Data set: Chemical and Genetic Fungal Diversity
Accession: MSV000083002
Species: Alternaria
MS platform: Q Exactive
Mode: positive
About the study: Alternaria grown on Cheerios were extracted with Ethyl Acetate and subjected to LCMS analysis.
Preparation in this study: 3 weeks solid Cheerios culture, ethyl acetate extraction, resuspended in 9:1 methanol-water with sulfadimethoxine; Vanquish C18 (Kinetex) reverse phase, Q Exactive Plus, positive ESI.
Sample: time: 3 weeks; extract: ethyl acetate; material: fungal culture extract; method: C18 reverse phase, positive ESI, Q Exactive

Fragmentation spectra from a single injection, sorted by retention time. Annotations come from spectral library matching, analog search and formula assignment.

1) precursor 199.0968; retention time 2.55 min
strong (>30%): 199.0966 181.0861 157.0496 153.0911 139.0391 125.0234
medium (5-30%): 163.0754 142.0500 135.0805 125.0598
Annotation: Ion formula C10H15O4+; adduct and structure open.
Peaks:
125.0234 C6H5O3+ loss of C4H10O
125.0598 C7H9O2+ loss of C3H6O2
135.0805 C9H11O+ loss of CH2O2 + H2O
139.0391 C7H7O3+ loss of C3H8O
153.0911 C9H13O2+ loss of CH2O2
157.0496 C7H9O4+ loss of C3H6
163.0754 C10H11O2+ loss of 2 H2O
181.0861 C10H13O3+ loss of H2O
199.0966 C10H15O4+ precursor

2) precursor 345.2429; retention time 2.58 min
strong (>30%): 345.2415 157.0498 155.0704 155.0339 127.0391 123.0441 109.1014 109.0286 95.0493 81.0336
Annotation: Ion formula C22H33O3+; adduct and structure open. Class: Prenol lipids.
Peaks:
81.0336 C5H5O+
95.0493 C6H7O+
109.0286 C6H5O2+
109.1014 C8H13+
123.0441 C7H7O2+
127.0391 C6H7O3+
155.0704 C8H11O3+
345.2415 C22H33O3+ precursor

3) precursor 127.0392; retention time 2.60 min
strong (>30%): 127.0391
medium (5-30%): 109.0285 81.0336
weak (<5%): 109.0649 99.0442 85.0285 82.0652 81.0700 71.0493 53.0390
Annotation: Ion formula C6H7O3+; adduct and structure open. Co-elutes with 2, which gives this ion as a fragment: possibly formed in the source.
Peaks:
53.0390 C4H5+ loss of C2H2O3
71.0493 C4H7O+ loss of C2O2
81.0336 C5H5O+ loss of CH2O2
85.0285 C4H5O2+ loss of C2H2O
99.0442 C5H7O2+ loss of CO
109.0285 C6H5O2+ loss of H2O
127.0391 C6H7O3+ precursor

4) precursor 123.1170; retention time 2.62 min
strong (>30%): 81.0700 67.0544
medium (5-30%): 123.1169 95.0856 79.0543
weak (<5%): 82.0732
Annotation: Ion formula C9H15+; adduct and structure open.
Peaks:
67.0544 C5H7+ loss of C4H8
79.0543 C6H7+ loss of C3H8
81.0700 C6H9+ loss of C3H6
95.0856 C7H11+ loss of C2H4
123.1169 C9H15+ precursor

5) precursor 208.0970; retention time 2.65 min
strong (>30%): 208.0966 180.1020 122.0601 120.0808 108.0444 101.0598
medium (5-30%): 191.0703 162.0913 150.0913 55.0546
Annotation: Ion formula C11H14NO3+; adduct and structure open.
Peaks:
55.0546 C4H7+
101.0598 C5H9O2+
108.0444 C6H6NO+
120.0808 C8H10N+ loss of C3H4O3
122.0601 C7H8NO+ loss of C4H6O2
150.0913 C9H12NO+ loss of C2H2O2
162.0913 C10H12NO+ loss of CH2O2
180.1020 C10H14NO2+ loss of CO
191.0703 C11H11O3+ loss of NH3
208.0966 C11H14NO3+ precursor

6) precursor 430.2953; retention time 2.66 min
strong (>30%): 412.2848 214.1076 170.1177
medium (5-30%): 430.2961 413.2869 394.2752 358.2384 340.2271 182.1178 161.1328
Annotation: [M+H]+ of C26H39NO4; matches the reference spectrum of CCC(C)c1c(O)c(C(=O)C2C3C(C)CC(C)CC3C=CC2C2(C)OC2C)c(O)n1C.
Peaks:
161.1328 C12H17+
170.1177 C9H16NO2+ from *c1c(O)c(C(C)CC)n(C)c1O
182.1178 C10H16NO2+
214.1076 C10H16NO4+
340.2271 C22H30NO2+ loss of C4H10O2
358.2384 C22H32NO3+ from *C1C=CC2CC(C)CC(C)C2C1C(=O)c1c(O)c(C(C)CC)n(C)c1O
394.2752 C26H36NO2+ loss of 2 H2O
412.2848 C26H38NO3+ loss of H2O
430.2961 C26H40NO4+ precursor

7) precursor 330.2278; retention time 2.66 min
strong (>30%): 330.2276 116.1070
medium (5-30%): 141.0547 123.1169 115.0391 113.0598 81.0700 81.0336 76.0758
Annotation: C17H32NO5+; most likely C17H31NO5 as [M+H]+. No structure assigned.
Ranked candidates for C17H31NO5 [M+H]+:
COCCN1C(C)(C)CC(OC(=O)CCCC(=O)O)CC1(C)C (in silico): 0.09
COCCN1C(C)(C)CC(OC(=O)CCC(=O)OC)CC1(C)C (in silico): 0.06
other: 0.85
Peaks:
76.0758 C3H10NO+
81.0336 C5H5O+
81.0700 C6H9+
113.0598 C6H9O2+
115.0391 C5H7O3+
116.1070 C6H14NO+
123.1169 C9H15+
141.0547 C7H9O3+
330.2276 C17H32NO5+ precursor

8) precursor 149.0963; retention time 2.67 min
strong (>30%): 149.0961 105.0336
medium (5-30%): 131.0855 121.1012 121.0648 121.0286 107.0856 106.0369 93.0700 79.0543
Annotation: Ion formula C10H13O+; adduct and structure open.
Peaks:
79.0543 C6H7+ loss of C4H6O
93.0700 C7H9+ loss of C3H4O
105.0336 C7H5O+ loss of C3H8
107.0856 C8H11+ loss of C2H2O
121.0648 C8H9O+ loss of C2H4
121.1012 C9H13+ loss of CO
131.0855 C10H11+ loss of H2O
149.0961 C10H13O+ precursor

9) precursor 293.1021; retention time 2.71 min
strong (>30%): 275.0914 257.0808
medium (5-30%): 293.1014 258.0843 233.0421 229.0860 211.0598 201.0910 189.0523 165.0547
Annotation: Tentative: Altenuene (C15H16O6, [M+H]+), COc1cc(O)c2c(c1)C1=CC(O)C(O)CC1(C)OC2=O, or a close isomer. Class: Benzopyrans.
Peaks:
229.0860 C14H13O3+ loss of CH2O2 + H2O
257.0808 C15H13O4+ loss of 2 H2O
275.0914 C15H15O5+ loss of H2O
293.1014 C15H17O6+ precursor

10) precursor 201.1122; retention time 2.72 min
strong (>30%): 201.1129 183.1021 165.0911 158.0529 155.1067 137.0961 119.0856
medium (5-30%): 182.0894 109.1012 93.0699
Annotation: Ion formula C10H17O4+; adduct and structure open.
Peaks:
93.0699 C7H9+
109.1012 C8H13+ loss of C2H4O4
119.0856 C9H11+ loss of CH6O4
137.0961 C9H13O+ loss of CH2O2 + H2O
155.1067 C9H15O2+ loss of CH2O2
165.0911 C10H13O2+ loss of 2 H2O
183.1021 C10H15O3+ loss of H2O
201.1129 C10H17O4+ precursor

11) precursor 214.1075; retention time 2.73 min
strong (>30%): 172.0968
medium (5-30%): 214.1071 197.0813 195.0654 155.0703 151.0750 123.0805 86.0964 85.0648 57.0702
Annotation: Ion formula C10H16NO4+; adduct and structure open.
Peaks:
57.0702 C4H9+
85.0648 C5H9O+
86.0964 C5H12N+
123.0805 C8H11O+ loss of C2H5NO3
151.0750 C9H11O2+ loss of CH5NO2
155.0703 C8H11O3+ loss of C2H5NO
172.0968 C8H14NO3+ loss of C2H2O
197.0813 C10H13O4+ loss of NH3
214.1071 C10H16NO4+ precursor

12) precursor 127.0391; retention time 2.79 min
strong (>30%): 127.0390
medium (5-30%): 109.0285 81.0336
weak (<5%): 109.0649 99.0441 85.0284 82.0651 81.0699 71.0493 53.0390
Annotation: Ion formula C6H7O3+; adduct and structure open.
Peaks:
53.0390 C4H5+ loss of C2H2O3
71.0493 C4H7O+ loss of C2O2
81.0336 C5H5O+ loss of CH2O2
85.0284 C4H5O2+ loss of C2H2O
99.0441 C5H7O2+ loss of CO
109.0285 C6H5O2+ loss of H2O
127.0390 C6H7O3+ precursor

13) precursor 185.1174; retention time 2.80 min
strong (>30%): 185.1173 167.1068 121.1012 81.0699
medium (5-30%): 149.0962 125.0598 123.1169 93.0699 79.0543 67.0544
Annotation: C10H17O3+; most likely C10H16O3 as [M+H]+. No structure assigned.
Peaks:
67.0544 C5H7+
79.0543 C6H7+
81.0699 C6H9+
93.0699 C7H9+ loss of C3H8O3
121.1012 C9H13+ loss of CH2O2 + H2O
123.1169 C9H15+ loss of CH2O3
125.0598 C7H9O2+ loss of C3H8O
149.0962 C10H13O+ loss of 2 H2O
167.1068 C10H15O2+ loss of H2O
185.1173 C10H17O3+ precursor

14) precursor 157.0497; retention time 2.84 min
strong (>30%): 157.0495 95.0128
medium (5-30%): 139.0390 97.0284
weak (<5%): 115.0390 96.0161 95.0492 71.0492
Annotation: Ion formula C7H9O4+; adduct and structure open.
Peaks:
71.0492 C4H7O+ loss of C3H2O3
95.0128 C5H3O2+ loss of C2H6O2
95.0492 C6H7O+ loss of CH2O3
97.0284 C5H5O2+ loss of C2H4O2
115.0390 C5H7O3+ loss of C2H2O
139.0390 C7H7O3+ loss of H2O
157.0495 C7H9O4+ precursor

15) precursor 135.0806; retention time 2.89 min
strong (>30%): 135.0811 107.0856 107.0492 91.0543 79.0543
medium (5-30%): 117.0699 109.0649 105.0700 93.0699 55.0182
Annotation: Ion formula C9H11O+; adduct and structure open.
Peaks:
55.0182 C3H3O+ loss of C6H8
79.0543 C6H7+ loss of C3H4O
91.0543 C7H7+ loss of C2H4O
93.0699 C7H9+ loss of C2H2O
105.0700 C8H9+ loss of CH2O
107.0492 C7H7O+ loss of C2H4
107.0856 C8H11+ loss of CO
109.0649 C7H9O+ loss of C2H2
117.0699 C9H9+ loss of H2O
135.0811 C9H11O+ precursor

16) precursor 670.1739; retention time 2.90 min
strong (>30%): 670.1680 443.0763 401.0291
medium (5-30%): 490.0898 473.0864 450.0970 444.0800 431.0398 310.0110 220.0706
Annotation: No annotation.

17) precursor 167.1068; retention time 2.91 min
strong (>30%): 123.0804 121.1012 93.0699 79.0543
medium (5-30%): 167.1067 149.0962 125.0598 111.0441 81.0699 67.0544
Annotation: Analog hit: FA 9:2 | [M+H]+ | delta +12.0000 | +C. So [M+H]+ of C10H14O2. The scaffold is a hypothesis.
Peaks:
67.0544 C5H7+
79.0543 C6H7+ loss of C4H8O2
81.0699 C6H9+ loss of C4H6O2
93.0699 C7H9+ loss of C3H6O2
111.0441 C6H7O2+ loss of C4H8
121.1012 C9H13+ loss of CH2O2
123.0804 C8H11O+ loss of C2H4O
125.0598 C7H9O2+ loss of C3H6
149.0962 C10H13O+ loss of H2O
167.1067 C10H15O2+ precursor

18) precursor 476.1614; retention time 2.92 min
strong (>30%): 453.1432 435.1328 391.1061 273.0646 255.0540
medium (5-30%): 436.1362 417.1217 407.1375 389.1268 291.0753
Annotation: Unknown.

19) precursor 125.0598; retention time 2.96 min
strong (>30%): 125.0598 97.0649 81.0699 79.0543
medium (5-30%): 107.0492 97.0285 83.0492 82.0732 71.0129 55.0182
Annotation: Ion formula C7H9O2+; adduct and structure open.
Peaks:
55.0182 C3H3O+ loss of C4H6O
71.0129 C3H3O2+ loss of C4H6
79.0543 C6H7+ loss of CH2O2
81.0699 C6H9+ loss of CO2
83.0492 C5H7O+ loss of C2H2O
97.0285 C5H5O2+ loss of C2H4
97.0649 C6H9O+ loss of CO
107.0492 C7H7O+ loss of H2O
125.0598 C7H9O2+ precursor

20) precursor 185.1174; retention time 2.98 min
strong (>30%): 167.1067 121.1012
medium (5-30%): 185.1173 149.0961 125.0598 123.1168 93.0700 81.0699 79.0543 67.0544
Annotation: Ion formula C10H17O3+; adduct and structure open.
Peaks:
67.0544 C5H7+
79.0543 C6H7+
81.0699 C6H9+
93.0700 C7H9+ loss of C3H8O3
121.1012 C9H13+ loss of CH2O2 + H2O
123.1168 C9H15+ loss of CH2O3
125.0598 C7H9O2+ loss of C3H8O
149.0961 C10H13O+ loss of 2 H2O
167.1067 C10H15O2+ loss of H2O
185.1173 C10H17O3+ precursor
